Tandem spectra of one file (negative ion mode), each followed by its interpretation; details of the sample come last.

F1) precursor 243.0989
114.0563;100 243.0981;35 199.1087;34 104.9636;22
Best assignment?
Ion C10H15N2O5-, likely [M-H]- of C10H16N2O5; structure open. Retention time: 12.2 min. Energy setting: 77.
Chance of each structure for C10H16N2O5 [M-H]-: Glu-Pro, NC(CCC(=O)O)C(=O)N1CCCC1C(=O)O, p=0.12; gamma-Glutamylproline, NC(CCC(=O)N1CCCC1C(=O)O)C(=O)O, p=0.03; other, p=0.85
Peak assignments: 114.0563 C5H8NO2-; 199.1087 C9H15N2O3- (loss of CO2); 243.0981 C10H15N2O5- precursor

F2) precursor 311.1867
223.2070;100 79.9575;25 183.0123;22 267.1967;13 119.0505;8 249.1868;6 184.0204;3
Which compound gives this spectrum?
Ion C17H27O5-, likely [M-H]- of C17H28O5; structure open. Retention time: 0.9 min. Energy setting: 77.
Chance of each structure for C17H28O5 [M-H]-: 11-(2-hydroxy-3,4-dimethyl-5-oxofuran-2-yl)undecanoic acid, CC1=C(C)C(O)(CCCCCCCCCCC(=O)O)OC1=O, p=0.19; COC(C)(C)CCCC(C)CC=C(C(=O)O)C(C)=CC(=O)O, p=0.15; 5-oxo-2-(1-oxododecan-2-yl)oxolane-2-carboxylic acid, CCCCCCCCCCC(C=O)C1(C(=O)O)CCC(=O)O1, p=0.03; other, p=0.63
Peak assignments: 119.0505 C8H7O-; 223.2070 C15H27O- (loss of C2O4); 249.1868 C16H25O2- (loss of CH2O3); 267.1967 C16H27O3- (loss of CO2)

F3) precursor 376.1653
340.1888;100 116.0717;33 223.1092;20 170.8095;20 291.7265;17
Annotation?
Ion C16H27ClN3O5-, likely [M+Cl]- of C16H27N3O5; structure open. This ion alone may not settle the call. Retention time: 2.1 min. Energy setting: 77.
Peak assignments: 116.0717 C5H10NO2-; 223.1092 C11H15N2O3-; 340.1888 C16H26N3O5- (loss of HCl)

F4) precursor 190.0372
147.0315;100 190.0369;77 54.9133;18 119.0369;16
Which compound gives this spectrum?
Ion C7H4N5O2-, likely [M-H]- of C7H5N5O2; structure open. Retention time: 2.9 min. Energy setting: 77.
Chance of each structure for C7H5N5O2 [M-H]-: 2-amino-4-oxo-1H-pteridine-6-carbaldehyde, Nc1nc(=O)c2nc(C=O)cnc2[nH]1, p=0.48; 3,4-dihydro-1H-imidazo[1,2-a]purine-2,9-dione, O=c1[nH]c2[nH]c3nccn3c(=O)c2[nH]1, p=0.07; 7-amino-8H-pyrazino[2,3-e][1,3]diazepine-5,9-dione, Nc1nc(=O)c2nccnc2c(=O)[nH]1, p=0.04; other, p=0.41
Peak assignments: 119.0369 C5H3N4- (loss of C2HNO2); 190.0369 C7H4N5O2- precursor

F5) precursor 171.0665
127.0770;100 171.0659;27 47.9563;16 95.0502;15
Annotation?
Ion C8H11O4-, likely [M-H]- of C8H12O4; structure open. Retention time: 7.0 min. Energy setting: 77.
Chance of each structure for C8H12O4 [M-H]-: 1,4-Cyclohexanedicarboxylic acid, O=C(O)C1CCC(C(=O)O)CC1, p=0.25; other, p=0.75
Peak assignments: 95.0502 C6H7O- (loss of C2H4O3); 127.0770 C7H11O2- (loss of CO2); 171.0659 C8H11O4- precursor

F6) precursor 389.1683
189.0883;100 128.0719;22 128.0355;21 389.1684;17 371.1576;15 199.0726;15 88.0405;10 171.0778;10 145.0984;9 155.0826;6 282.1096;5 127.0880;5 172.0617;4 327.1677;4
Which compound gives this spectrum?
Composition C15H25N4O8-; not identified further. Retention time: 14.0 min. Energy setting: 77.
Peak assignments: 88.0405 C3H6NO2-; 127.0880 C6H11N2O-; 128.0355 C5H6NO3-; 128.0719 C6H10NO2-; 145.0984 C6H13N2O2-; 155.0826 C7H11N2O2-; 171.0778 C7H11N2O3-; 172.0617 C7H10NO4-; 189.0883 C7H13N2O4-; 199.0726 C8H11N2O4-; 282.1096 C12H16N3O5-; 371.1576 C15H23N4O7- (loss of H2O); 389.1684 C15H25N4O8- precursor

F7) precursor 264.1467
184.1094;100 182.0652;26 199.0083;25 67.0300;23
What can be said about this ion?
Ion C12H18N5O2-, likely [M-H]- of C12H19N5O2; structure open. Retention time: 10.4 min. Energy setting: 77.
Peak assignments: 67.0300 C3H3N2-; 184.1094 C8H14N3O2- (loss of C4H4N2)

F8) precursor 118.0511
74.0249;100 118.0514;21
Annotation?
Ion C4H8NO3-, likely [M-H]- of C4H9NO3; structure open. Retention time: 9.2 min. Energy setting: 77.
Chance of each structure for C4H9NO3 [M-H]-: threonine, CC(O)C(N)C(=O)O, p=0.36; O-methylserine, COCC(N)C(=O)O, p=0.05; other, p=0.59
Peak assignments: 74.0249 C2H4NO2- (loss of C2H4O); 118.0514 C4H8NO3- precursor

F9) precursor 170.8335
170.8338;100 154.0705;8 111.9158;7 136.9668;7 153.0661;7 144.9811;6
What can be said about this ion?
Not annotated. Retention time: 5.2 min. Energy setting: 77.

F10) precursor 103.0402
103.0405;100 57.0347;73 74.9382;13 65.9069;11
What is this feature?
Composition C4H7O3-; not identified further. Retention time: 4.9 min. Energy setting: 77.
Peak assignments: 57.0347 C3H5O- (loss of CH2O2); 103.0405 C4H7O3- precursor

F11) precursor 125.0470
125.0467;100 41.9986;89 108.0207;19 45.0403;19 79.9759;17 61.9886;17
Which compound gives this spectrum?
Composition C4H5N4O-; not identified further. Retention time: 3.1 min. Energy setting: 77.
Peak assignments: 41.9986 CNO- (loss of C3H5N3); 108.0207 C4H2N3O- (loss of NH3); 125.0467 C4H5N4O- precursor

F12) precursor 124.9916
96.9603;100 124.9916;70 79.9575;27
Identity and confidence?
Ion C2H5O4S-, likely [M-H]- of C2H6O4S; structure open. Retention time: 2.2 min. Energy setting: 77.
Chance of each structure for C2H6O4S [M-H]-: Isethionic acid, O=S(=O)(O)CCO, p=0.22; Ethyl sulfate, CCOS(=O)(=O)O, p=0.09; other, p=0.69
Peak assignments: 96.9603 HO4S- (loss of C2H4); 124.9916 C2H5O4S- precursor

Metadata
Species: Escherichia coli
MS platform: Thermo Orbitrap Exploris 240
Sample metadata: dose: 4x MIC; time: 4 h; material: bacterial cell pellet; strain: clinical isolate
Data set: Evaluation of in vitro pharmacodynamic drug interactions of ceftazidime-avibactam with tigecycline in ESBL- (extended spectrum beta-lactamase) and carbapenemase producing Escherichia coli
